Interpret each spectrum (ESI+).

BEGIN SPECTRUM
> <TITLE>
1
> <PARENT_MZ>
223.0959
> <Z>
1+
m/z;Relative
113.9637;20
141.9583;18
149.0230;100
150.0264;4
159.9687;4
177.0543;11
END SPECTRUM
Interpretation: C12H14O4, seen as [M+H]+; assigned to Diethyl phthalate, CCOC(=O)c1ccccc1C(=O)OCC. (p = 0.95). RT 14.4 min.
Peak formulas, by exact mass: 149.0230 C8H5O3+ (C4H10O lost); 177.0543 C10H9O3+ (C2H6O lost)
Candidates for C12H14O4 [M+H]+, with the chance of each: Diethyl phthalate, CCOC(=O)c1ccccc1C(=O)OCC (0.95); other (0.05)

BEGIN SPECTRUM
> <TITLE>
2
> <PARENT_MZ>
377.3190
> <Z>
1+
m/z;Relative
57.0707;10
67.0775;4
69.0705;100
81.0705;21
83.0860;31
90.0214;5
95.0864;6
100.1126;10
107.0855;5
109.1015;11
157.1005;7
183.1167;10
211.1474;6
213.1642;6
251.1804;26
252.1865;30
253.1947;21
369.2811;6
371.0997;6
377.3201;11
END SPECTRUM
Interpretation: Ion formula C28H41+; adduct and structure open. (p = 0.99). RT 13.1 min.
Peak formulas, by exact mass: 57.0707 C4H9+; 69.0705 C5H9+; 81.0705 C6H9+; 83.0860 C6H11+; 95.0864 C7H11+; 107.0855 C8H11+; 109.1015 C8H13+; 157.1005 C12H13+; 183.1167 C14H15+; 211.1474 C16H19+; 213.1642 C16H21+; 251.1804 C19H23+; 252.1865 C19H24+•; 253.1947 C19H25+; 377.3201 precursor
Candidates for C28H44O2 [M+H-2H2O]+, with the chance of each: CC(C)C(C)C=CC(C)C1CC=C2C3=C(CCC21C)C1(C)CCC(O)CC1(O)CC3 (in silico) (0.09); 5,6-Epoxyergosterol, CC(C)C(C)C=CC(C)C1CCC2C3=CC4OC45CC(O)CCC5(C)C3CCC21C (0.07); CC(C)C(C)C=CC(C)C1CCC2C3=CC(O)C4CC(O)CCC4(C)C3=CCC21C (in silico) (0.03); other (0.81)

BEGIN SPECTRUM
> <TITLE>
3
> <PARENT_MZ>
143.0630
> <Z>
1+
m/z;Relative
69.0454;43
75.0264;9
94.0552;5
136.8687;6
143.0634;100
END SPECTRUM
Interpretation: Ion C6H11N2S+, likely [M+H]+ of C6H10N2S; structure open. (p = 0.92). RT 12.3 min.
Peak formulas, by exact mass: 69.0454 C3H5N2+ (C3H6S lost); 75.0264 C3H7S+ (C3H4N2 lost); 143.0634 precursor

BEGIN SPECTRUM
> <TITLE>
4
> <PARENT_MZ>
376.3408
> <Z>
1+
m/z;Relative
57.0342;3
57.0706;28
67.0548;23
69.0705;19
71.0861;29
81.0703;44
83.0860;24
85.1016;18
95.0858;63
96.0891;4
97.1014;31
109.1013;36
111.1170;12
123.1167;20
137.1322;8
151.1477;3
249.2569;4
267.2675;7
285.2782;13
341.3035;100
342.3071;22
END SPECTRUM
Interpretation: Lipid MG 18:0 (C21H42O4, [M+NH4]+), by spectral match. Branching and the place of the chain on the backbone are not determined. RT 12.2 min.
Peak formulas, by exact mass: 71.0861 C5H11+; 81.0703 C6H9+; 83.0860 C6H11+; 85.1016 C6H13+; 95.0858 C7H11+; 97.1014 C7H13+; 109.1013 C8H13+; 111.1170 C8H15+; 123.1167 C9H15+; 137.1322 C10H17+; 151.1477 C11H19+; 249.2569 C18H33+; 267.2675 C18H35O+; 285.2782 C18H37O2+ (C3H9NO2 lost); 341.3035 C21H41O3+ (H2O + NH3 lost)

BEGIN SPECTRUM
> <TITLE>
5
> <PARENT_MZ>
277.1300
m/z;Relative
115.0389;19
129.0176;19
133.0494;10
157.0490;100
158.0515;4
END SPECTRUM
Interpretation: Unknown. RT 14.2 min.

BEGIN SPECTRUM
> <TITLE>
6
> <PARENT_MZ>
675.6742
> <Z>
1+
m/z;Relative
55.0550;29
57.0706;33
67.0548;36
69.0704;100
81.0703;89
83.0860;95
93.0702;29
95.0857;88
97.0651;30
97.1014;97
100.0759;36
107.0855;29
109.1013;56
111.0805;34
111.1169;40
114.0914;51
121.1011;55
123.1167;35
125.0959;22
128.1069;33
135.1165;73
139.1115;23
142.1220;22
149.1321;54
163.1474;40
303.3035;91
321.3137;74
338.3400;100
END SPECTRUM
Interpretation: Ion formula C44H87N2O2+; adduct and structure open. Class: Fatty Acyls. (p = 0.99). RT 13.7 min.
Peak formulas, by exact mass: 55.0550 C4H7+; 57.0706 C4H9+; 67.0548 C5H7+; 69.0704 C5H9+; 81.0703 C6H9+; 83.0860 C6H11+; 93.0702 C7H9+; 95.0857 C7H11+; 97.0651 C6H9O+; 97.1014 C7H13+; 100.0759 C5H10NO+; 107.0855 C8H11+; 109.1013 C8H13+; 111.0805 C7H11O+; 111.1169 C8H15+; 114.0914 C6H12NO+; 121.1011 C9H13+; 123.1167 C9H15+; 125.0959 C8H13O+; 128.1069 C7H14NO+; 135.1165 C10H15+; 139.1115 C9H15O+; 142.1220 C8H16NO+; 149.1321 C11H17+; 163.1474 C12H19+; 303.3035 C22H39+; 321.3137 C22H41O+; 338.3400 C22H44NO+

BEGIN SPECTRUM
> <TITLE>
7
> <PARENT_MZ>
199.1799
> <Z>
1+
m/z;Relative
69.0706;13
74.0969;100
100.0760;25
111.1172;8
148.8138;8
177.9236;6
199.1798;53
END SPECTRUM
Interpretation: Ion C11H23N2O+, likely [M+H]+ of C11H22N2O; structure open. (p = 0.90). RT 13.0 min.
Peak formulas, by exact mass: 69.0706 C5H9+; 74.0969 C4H12N+; 100.0760 C5H10NO+ (C6H13N lost); 111.1172 C8H15+ (C3H8N2O lost); 199.1798 precursor
Candidates for C11H22N2O [M+H]+, with the chance of each: 3-cyclohexyl-1,1-diethylurea, CCN(CC)C(=O)NC1CCCCC1 (0.22); other (0.78)

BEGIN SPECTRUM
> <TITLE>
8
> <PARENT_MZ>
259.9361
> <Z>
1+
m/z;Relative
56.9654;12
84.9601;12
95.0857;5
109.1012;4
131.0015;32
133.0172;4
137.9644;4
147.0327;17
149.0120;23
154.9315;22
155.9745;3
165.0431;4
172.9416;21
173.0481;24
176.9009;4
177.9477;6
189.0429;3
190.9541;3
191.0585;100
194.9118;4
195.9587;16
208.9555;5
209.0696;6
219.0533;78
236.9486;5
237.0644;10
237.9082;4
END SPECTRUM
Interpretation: No confident match or formula. RT 14.3 min.

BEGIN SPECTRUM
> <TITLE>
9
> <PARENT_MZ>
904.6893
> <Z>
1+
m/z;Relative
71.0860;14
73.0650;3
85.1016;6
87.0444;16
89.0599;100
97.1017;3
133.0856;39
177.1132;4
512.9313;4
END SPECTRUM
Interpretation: Ion C46H98NO15+, likely [M+NH4]+ of C46H94O15; structure open. Class: Organooxygen compounds. (p = 0.93). RT 12.6 min.
Peak formulas, by exact mass: 71.0860 C5H11+; 85.1016 C6H13+; 87.0444 C4H7O2+; 89.0599 C4H9O2+; 133.0856 C6H13O3+
Candidates for C46H94O15 [M+NH4]+, with the chance of each: CCCCCCCCCCCCCCCCCCOCCOCCOCCOCCOCCOCCOCCOCCOCCOCCOCCOCCOCCOCCO (0.49); other (0.51)

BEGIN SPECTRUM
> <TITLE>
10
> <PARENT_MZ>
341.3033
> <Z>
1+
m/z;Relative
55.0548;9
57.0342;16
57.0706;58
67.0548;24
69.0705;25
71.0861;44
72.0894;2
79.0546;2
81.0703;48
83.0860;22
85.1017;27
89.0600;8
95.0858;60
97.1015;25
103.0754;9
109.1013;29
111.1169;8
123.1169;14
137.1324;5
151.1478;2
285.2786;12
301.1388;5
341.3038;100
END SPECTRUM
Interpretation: Ion formula C21H41O3+; adduct and structure open. (p = 1.00). RT 12.2 min.
Peak formulas, by exact mass: 55.0548 C4H7+; 57.0342 C3H5O+; 57.0706 C4H9+; 67.0548 C5H7+; 69.0705 C5H9+; 71.0861 C5H11+; 81.0703 C6H9+; 83.0860 C6H11+; 85.1017 C6H13+; 95.0858 C7H11+; 97.1015 C7H13+; 103.0754 C5H11O2+; 109.1013 C8H13+; 111.1169 C8H15+; 123.1169 C9H15+; 137.1324 C10H17+; 285.2786 C18H37O2+ (C3H4O lost); 341.3038 precursor

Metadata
Organisms in the study include: Bacteria, Fungi
Instrument: Q Exactive Plus
Preparation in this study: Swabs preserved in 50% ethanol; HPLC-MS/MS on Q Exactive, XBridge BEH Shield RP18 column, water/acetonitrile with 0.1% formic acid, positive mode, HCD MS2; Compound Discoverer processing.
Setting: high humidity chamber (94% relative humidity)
Material: building material coupon swab
Study: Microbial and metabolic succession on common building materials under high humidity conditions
